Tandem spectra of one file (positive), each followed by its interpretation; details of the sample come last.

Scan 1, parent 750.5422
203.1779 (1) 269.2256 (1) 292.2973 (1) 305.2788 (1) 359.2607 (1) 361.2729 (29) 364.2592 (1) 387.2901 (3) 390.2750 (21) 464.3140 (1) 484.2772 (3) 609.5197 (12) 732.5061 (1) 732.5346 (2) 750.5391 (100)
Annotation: C43H77NO7P+; most likely C43H76NO7P as [M+H]+. No structure assigned. Likely class: Glycerophospholipids. Estimated probability 0.99. RT = 409 s.
Peak formulas, by exact mass: 269.2256 C20H29+; 361.2729 C23H37O3+; 387.2901 C25H39O3+; 390.2750 C20H41NO4P+; 732.5346 C43H75NO6P+ loss of H2O; 750.5391 C43H77NO7P+ (precursor)

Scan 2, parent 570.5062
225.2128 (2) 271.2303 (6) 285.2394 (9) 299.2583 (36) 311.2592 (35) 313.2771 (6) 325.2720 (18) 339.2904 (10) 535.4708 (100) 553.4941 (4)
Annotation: Lipid: DG 31:1 (C34H64O5, [M+NH4]+). RT = 426 s.
Peak formulas, by exact mass: 299.2583 C18H35O3+; 311.2592 C19H35O3+; 325.2720 C20H37O3+; 339.2904 C21H39O3+; 535.4708 C34H63O4+ loss of H2O + NH3

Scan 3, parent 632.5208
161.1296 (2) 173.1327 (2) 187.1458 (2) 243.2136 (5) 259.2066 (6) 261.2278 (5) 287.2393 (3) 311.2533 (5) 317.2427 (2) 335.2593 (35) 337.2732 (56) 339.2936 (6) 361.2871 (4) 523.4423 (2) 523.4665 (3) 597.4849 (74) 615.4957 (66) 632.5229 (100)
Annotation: diacylglycerol; DG 18:2_18:3; C39H66O5; [M+NH4]+. Chain lengths come from the fragments; sn-positions and double-bond positions are open. RT = 416 s.
Peak formulas, by exact mass: 259.2066 C18H27O+; 335.2593 C21H35O3+; 337.2732 C21H37O3+; 597.4849 C39H65O4+ loss of H2O + NH3; 615.4957 C39H67O5+ loss of NH3; 632.5229 C39H70NO5+ (precursor)

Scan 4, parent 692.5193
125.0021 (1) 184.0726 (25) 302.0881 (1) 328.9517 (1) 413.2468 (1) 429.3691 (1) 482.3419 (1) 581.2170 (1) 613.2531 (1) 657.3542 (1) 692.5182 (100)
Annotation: phosphatidylcholine; PC 29:0; C37H74NO8P; [M+H]+. RT = 340 s.
Peak formulas, by exact mass: 184.0726 C5H15NO4P+; 692.5182 C37H75NO8P+ (precursor)

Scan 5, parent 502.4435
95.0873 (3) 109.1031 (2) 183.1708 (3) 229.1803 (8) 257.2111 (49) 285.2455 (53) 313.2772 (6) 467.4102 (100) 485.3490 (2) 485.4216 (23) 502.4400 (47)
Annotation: C29H60NO5+; most likely C29H56O5 as [M+NH4]+. No structure assigned. Estimated probability 0.99. RT = 365 s.
Peak formulas, by exact mass: 229.1803 C13H25O3+; 257.2111 C15H29O3+; 467.4102 C29H55O4+ loss of H2O + NH3; 485.4216 C29H57O5+ loss of NH3

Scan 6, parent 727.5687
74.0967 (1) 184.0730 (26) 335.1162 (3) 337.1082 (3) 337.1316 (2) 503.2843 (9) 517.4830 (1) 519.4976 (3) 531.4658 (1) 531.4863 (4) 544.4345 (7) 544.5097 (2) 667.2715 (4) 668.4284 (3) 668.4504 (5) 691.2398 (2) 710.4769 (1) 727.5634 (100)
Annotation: Fragments are those of a sphingomyelin. Mass fits SM 36:3;O2, C41H79N2O6P, as [M+H]+. RT = 336 s.
Peak formulas, by exact mass: 74.0967 C4H12N+; 184.0730 C5H15NO4P+; 531.4658 C30H64N2O3P+; 544.5097 C36H66NO2+

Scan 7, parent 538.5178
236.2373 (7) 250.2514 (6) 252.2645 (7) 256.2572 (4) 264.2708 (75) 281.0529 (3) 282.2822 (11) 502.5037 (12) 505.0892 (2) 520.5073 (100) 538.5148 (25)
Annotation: C34H67NO3, seen as [M+H]+: Cer 18:1;O2/16:0. Class: ceramide. RT = 410 s.
Peak formulas, by exact mass: 520.5073 C34H66NO2+ loss of H2O; 538.5148 C34H68NO3+ (precursor)

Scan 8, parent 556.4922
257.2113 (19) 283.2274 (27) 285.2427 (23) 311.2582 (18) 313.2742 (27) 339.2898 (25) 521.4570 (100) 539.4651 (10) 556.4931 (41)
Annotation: diacylglycerol; DG 30:1; C33H62O5; [M+NH4]+. RT = 411 s.
Peak formulas, by exact mass: 257.2113 C15H29O3+; 283.2274 C17H31O3+; 285.2427 C17H33O3+; 311.2582 C19H35O3+; 313.2742 C19H37O3+; 339.2898 C21H39O3+; 521.4570 C33H61O4+ loss of H2O + NH3; 539.4651 C33H63O5+ loss of NH3; 556.4931 C33H66NO5+ (precursor)

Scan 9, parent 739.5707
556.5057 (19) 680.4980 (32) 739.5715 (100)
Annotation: C40H81N2NaO6P+; most likely C40H81N2O6P as [M+Na]+. No structure assigned. Likely class: Sphingolipids. Estimated probability 0.96. RT = 368 s.
Peak formulas, by exact mass: 556.5057 C35H67NNaO2+; 680.4980 C37H72NNaO6P+ loss of C3H9N; 739.5715 C40H81N2NaO6P+ (precursor)

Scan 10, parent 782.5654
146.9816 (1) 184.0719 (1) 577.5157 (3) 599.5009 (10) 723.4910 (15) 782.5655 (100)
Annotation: Lipid PC 34:1 (C42H82NO8P, [M+Na]+); chains and positions are not fixed. Estimated probability 0.94. RT = 409 s.
Peak formulas, by exact mass: 146.9816 C2H5NaO4P+; 577.5157 C35H70NaO4+; 723.4910 C39H73NaO8P+ loss of C3H9N; 782.5655 C42H82NNaO8P+ (precursor)

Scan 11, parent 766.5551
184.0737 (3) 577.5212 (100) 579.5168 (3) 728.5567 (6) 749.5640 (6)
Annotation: phosphatidylglycerol (or its isomer BMP); PG 34:1; C40H77O10P; [M+NH4]+. Only the total of carbons and double bonds is known. RT = 348 s.
Peak formulas, by exact mass: 577.5212 C37H69O4+

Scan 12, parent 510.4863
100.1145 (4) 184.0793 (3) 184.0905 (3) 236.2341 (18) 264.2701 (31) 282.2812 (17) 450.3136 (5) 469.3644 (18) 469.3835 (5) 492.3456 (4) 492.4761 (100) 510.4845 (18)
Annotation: Level 3: Cer 18:1;O2/14:0 | C32H63NO3 | [M+H]+. RT = 367 s.
Peak formulas, by exact mass: 264.2701 C18H34N+; 492.4761 C32H62NO2+ loss of H2O; 510.4845 C32H64NO3+ (precursor)

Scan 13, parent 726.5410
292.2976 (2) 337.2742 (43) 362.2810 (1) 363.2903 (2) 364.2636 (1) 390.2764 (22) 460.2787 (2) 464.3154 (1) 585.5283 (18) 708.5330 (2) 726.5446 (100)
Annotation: Lipid PE O-36:4 (C41H76NO7P, [M+H]+); chains and positions are not fixed. Estimated probability 0.99. RT = 406 s.
Peak formulas, by exact mass: 337.2742 C21H37O3+; 363.2903 C23H39O3+; 390.2764 C20H41NO4P+; 726.5446 C41H77NO7P+ (precursor)

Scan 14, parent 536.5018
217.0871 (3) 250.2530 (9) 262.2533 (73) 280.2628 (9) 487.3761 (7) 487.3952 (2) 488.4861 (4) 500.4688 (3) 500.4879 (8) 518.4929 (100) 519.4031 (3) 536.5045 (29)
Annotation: C34H66NO3+; most likely C34H65NO3 as [M+H]+. No structure assigned. Estimated probability 0.99. RT = 380 s.
Peak formulas, by exact mass: 250.2530 C17H32N+; 262.2533 C18H32N+; 280.2628 C18H34NO+; 518.4929 C34H64NO2+ loss of H2O; 536.5045 C34H66NO3+ (precursor)

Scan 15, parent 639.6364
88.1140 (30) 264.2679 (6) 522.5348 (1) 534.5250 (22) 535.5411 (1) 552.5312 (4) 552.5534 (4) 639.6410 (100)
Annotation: No confident match or formula. RT = 421 s

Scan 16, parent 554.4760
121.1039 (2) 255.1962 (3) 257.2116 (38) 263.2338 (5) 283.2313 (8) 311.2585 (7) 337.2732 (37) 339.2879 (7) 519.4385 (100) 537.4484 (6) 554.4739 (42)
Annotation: Lipid: DG 12:0_18:2 (C33H60O5, [M+NH4]+). Double-bond positions are not determined. RT = 385 s.
Peak formulas, by exact mass: 257.2116 C15H29O3+; 311.2585 C19H35O3+; 337.2732 C21H37O3+; 339.2879 C21H39O3+; 519.4385 C33H59O4+ loss of H2O + NH3; 554.4739 C33H64NO5+ (precursor)

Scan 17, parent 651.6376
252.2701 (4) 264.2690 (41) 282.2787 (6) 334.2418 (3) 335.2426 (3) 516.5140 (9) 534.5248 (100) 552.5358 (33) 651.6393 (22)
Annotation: Lipid Cer 41:2;O2 (C41H79NO3, [M+NH4]+); chains and positions are not fixed. Estimated probability 0.91. RT = 424 s.
Peak formulas, by exact mass: 252.2701 C17H34N+; 264.2690 C18H34N+; 282.2787 C18H36NO+; 534.5248 C35H68NO2+; 552.5358 C35H70NO3+ loss of C6H13N; 651.6393 C41H83N2O3+ (precursor)

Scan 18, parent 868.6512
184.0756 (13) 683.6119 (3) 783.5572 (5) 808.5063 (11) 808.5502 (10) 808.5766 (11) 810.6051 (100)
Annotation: Unknown. RT = 420 s

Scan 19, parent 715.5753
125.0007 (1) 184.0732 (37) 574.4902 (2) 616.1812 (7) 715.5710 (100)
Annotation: Fragments are those of a sphingomyelin. Mass fits SM 35:2;O2, C40H79N2O6P, as [M+H]+. Only the total of carbons and double bonds is known. RT = 343 s.
Peak formulas, by exact mass: 184.0732 C5H15NO4P+; 715.5710 C40H80N2O6P+ (precursor)

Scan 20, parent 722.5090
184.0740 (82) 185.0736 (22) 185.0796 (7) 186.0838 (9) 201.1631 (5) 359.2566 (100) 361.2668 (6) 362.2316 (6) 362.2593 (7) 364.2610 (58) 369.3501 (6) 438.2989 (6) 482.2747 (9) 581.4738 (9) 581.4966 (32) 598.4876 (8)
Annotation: The ion is C41H73NO7P+. Likely class: Glycerophospholipids. Estimated probability 1.00. RT = 381 s.
Peak formulas, by exact mass: 184.0740 C5H15NO4P+; 201.1631 C15H21+; 359.2566 C23H35O3+; 362.2316 C21H32NO4+; 364.2610 C18H39NO4P+; 369.3501 C27H45+; 438.2989 C21H45NO6P+

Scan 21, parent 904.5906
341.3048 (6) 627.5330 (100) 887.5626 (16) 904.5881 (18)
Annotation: C47H87NO13P+; most likely C47H83O13P as [M+NH4]+. No structure assigned. Likely class: Glycerophospholipids. Estimated probability 0.99. RT = 341 s.
Peak formulas, by exact mass: 341.3048 C21H41O3+; 627.5330 C41H71O4+; 887.5626 C47H84O13P+ loss of NH3; 904.5881 C47H87NO13P+ (precursor)

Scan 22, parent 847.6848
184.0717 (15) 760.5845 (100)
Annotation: Unknown. RT = 410 s

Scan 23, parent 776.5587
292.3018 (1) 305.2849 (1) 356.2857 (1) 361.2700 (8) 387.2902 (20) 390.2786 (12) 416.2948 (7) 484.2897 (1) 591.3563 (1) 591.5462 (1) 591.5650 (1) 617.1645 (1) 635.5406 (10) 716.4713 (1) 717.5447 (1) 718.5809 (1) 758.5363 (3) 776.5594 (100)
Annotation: C45H79NO7P+; most likely C45H78NO7P as [M+H]+. No structure assigned. Likely class: Glycerophospholipids. Estimated probability 0.95. RT = 412 s.
Peak formulas, by exact mass: 387.2902 C25H39O3+; 635.5406 C43H71O3+; 776.5594 C45H79NO7P+ (precursor)

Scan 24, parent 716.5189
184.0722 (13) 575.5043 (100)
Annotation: The ion is C39H75NO8P+. Likely class: Glycerophospholipids. Estimated probability 1.00. RT = 386 s.
Peak formulas, by exact mass: 184.0722 C9H12O4+•; 575.5043 C37H67O4+

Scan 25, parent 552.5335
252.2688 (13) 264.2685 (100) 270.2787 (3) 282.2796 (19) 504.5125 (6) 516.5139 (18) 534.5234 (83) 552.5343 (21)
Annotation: ceramide; Cer 18:1;O2/17:0; C35H69NO3; [M+H]+. RT = 426 s.
Peak formulas, by exact mass: 252.2688 C17H34N+; 264.2685 C18H34N+; 282.2796 C18H36NO+; 504.5125 C34H66NO+ loss of CH4O2; 516.5139 C35H66NO+ loss of 2 H2O; 534.5234 C35H68NO2+ loss of H2O; 552.5343 C35H70NO3+ (precursor)

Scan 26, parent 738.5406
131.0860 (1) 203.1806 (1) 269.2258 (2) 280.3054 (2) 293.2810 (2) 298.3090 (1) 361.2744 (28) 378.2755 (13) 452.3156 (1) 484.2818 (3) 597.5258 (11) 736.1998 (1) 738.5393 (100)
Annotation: C42H77NO7P+; most likely C42H76NO7P as [M+H]+. No structure assigned. Likely class: Glycerophospholipids. Estimated probability 0.99. RT = 414 s.
Peak formulas, by exact mass: 203.1806 C15H23+; 269.2258 C20H29+; 361.2744 C23H37O3+; 378.2755 C19H41NO4P+; 484.2818 C25H43NO6P+; 597.5258 C40H69O3+; 738.5393 C42H77NO7P+ (precursor)

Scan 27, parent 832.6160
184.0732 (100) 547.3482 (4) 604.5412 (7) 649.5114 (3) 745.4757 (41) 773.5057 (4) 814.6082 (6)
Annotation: The ion is best explained as C49H87NO7P+. RT = 358 s.
Peak formulas, by exact mass: 184.0732 C5H15NO4P+; 604.5412 C35H75NO4P+; 814.6082 C49H85NO6P+ loss of H2O

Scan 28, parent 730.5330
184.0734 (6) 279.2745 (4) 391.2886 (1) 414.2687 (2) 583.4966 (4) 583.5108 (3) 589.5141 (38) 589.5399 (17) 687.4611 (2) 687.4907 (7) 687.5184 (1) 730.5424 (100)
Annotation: The ion is C40H77NO8P+. Likely class: Glycerophospholipids. Estimated probability 1.00. RT = 398 s.
Peak formulas, by exact mass: 184.0734 C5H15NO4P+; 583.5108 C39H67O3+; 730.5424 C40H77NO8P+ (precursor)

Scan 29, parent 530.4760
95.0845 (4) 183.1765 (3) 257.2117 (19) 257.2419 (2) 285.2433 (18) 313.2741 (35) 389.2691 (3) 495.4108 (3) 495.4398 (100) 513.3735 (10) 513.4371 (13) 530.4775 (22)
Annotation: Level 3: DG 28:0 | C31H60O5 | [M+NH4]+. RT = 406 s.
Peak formulas, by exact mass: 257.2117 C15H29O3+; 285.2433 C17H33O3+; 313.2741 C19H37O3+; 495.4398 C31H59O4+ loss of H2O + NH3; 530.4775 C31H64NO5+ (precursor)

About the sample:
Organism or sample type: Homo sapiens
This injection: material: subcutaneous adipose tissue; method: QTOF positive mode; treatment: one hour after acute exercise
Dataset: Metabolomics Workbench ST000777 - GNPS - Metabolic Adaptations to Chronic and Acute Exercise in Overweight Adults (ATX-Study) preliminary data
Tags: Metabolomics Workbench, ST000777, MS analysis
MassIVE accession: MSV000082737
